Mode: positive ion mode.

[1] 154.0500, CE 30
Top, 50-100%: 154.0500 [C7H8NO3+ (precursor)]
High, 15-50%: 126.0552 [C6H8NO2+ (CO lost)]
Low, 0-4%: 136.0755
C7H8NO3+; most likely C7H7NO3 as [M+H]+. No structure assigned. Estimated probability 0.96. Eluted at 3.8 min.

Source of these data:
Organism or sample type: Arabidopsis thaliana
MS platform: Thermo Q Exactive HF hybrid Orbitrap
This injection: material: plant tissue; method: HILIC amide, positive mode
Data set: Arabidopsis Nit1 knockout metabolomics
